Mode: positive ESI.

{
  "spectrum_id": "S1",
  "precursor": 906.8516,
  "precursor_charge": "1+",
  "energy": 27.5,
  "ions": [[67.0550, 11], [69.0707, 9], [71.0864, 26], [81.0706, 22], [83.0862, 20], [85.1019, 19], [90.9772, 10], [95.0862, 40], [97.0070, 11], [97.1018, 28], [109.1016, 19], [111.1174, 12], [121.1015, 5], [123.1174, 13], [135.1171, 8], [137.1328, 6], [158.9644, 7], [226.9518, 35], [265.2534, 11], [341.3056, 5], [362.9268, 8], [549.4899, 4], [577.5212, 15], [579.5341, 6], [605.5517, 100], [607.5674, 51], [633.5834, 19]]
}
[M+NH4]+ of TG 54:1, C57H108O6 (rule-based lipid annotation). Retention 23.6 min.
Peak assignments: m/z 67.0550 C5H7+; m/z 69.0707 C5H9+; m/z 71.0864 C5H11+; m/z 81.0706 C6H9+; m/z 83.0862 C6H11+; m/z 85.1019 C6H13+; m/z 95.0862 C7H11+; m/z 97.1018 C7H13+; m/z 109.1016 C8H13+; m/z 111.1174 C8H15+; m/z 121.1015 C9H13+; m/z 123.1174 C9H15+; m/z 135.1171 C10H15+; m/z 137.1328 C10H17+; m/z 265.2534 C18H33O+; m/z 341.3056 C21H41O3+; m/z 549.4899 C35H65O4+; m/z 577.5212 C37H69O4+; m/z 605.5517 C39H73O4+; m/z 607.5674 C39H75O4+; m/z 633.5834 C41H77O4+

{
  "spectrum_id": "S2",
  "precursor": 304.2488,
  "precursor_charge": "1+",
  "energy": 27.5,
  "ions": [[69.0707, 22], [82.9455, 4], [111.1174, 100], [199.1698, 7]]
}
Composition C16H34NO4+; not identified further. Class: Carboxylic acids and derivatives. Retention 23.6 min.
Peak assignments: m/z 69.0707 C5H9+; m/z 111.1174 C8H15+ (loss of C8H19NO4); m/z 199.1698 C12H23O2+ (loss of C4H11NO2)

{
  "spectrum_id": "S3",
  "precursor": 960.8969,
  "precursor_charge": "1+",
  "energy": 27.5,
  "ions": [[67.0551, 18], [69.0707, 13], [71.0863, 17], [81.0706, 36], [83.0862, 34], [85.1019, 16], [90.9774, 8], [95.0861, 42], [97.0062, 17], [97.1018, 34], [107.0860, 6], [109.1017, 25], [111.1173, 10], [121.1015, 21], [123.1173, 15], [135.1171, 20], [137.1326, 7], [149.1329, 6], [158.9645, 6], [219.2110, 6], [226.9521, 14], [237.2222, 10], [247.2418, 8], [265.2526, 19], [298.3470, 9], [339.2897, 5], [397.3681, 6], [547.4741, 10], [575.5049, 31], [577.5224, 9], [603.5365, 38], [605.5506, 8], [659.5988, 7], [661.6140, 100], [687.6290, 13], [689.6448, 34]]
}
Lipid: TG 58:2 (C61H114O6, [M+NH4]+). Retention 24.2 min.
Peak assignments: m/z 67.0551 C5H7+; m/z 69.0707 C5H9+; m/z 71.0863 C5H11+; m/z 81.0706 C6H9+; m/z 83.0862 C6H11+; m/z 85.1019 C6H13+; m/z 95.0861 C7H11+; m/z 97.1018 C7H13+; m/z 107.0860 C8H11+; m/z 109.1017 C8H13+; m/z 111.1173 C8H15+; m/z 121.1015 C9H13+; m/z 123.1173 C9H15+; m/z 135.1171 C10H15+; m/z 137.1326 C10H17+; m/z 149.1329 C11H17+; m/z 219.2110 C16H27+; m/z 237.2222 C16H29O+; m/z 397.3681 C25H49O3+; m/z 547.4741 C35H63O4+; m/z 575.5049 C37H67O4+; m/z 577.5224 C37H69O4+; m/z 603.5365 C39H71O4+; m/z 659.5988 C43H79O4+; m/z 661.6140 C43H81O4+

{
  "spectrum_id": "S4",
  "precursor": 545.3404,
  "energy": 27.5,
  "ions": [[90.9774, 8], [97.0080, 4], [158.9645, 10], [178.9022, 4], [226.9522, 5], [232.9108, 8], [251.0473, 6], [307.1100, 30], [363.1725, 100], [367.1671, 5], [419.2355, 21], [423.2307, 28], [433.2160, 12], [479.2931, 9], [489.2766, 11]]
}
No confident match or formula. Retention 24.6 min.

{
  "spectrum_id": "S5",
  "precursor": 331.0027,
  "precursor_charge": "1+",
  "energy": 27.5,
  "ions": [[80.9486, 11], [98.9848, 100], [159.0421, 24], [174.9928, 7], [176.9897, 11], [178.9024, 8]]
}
Unassigned. Retention 24.9 min.

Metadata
Organism: Homo sapiens
Mass spectrometer: Thermo Q Exactive Orbitrap
Time: day 6
Treatment: adipogenic differentiation cocktail
Material: Adipocyte spheroids
Extract: hexane phase
Method: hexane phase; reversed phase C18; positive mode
Strain: TERT-hWA
Dataset: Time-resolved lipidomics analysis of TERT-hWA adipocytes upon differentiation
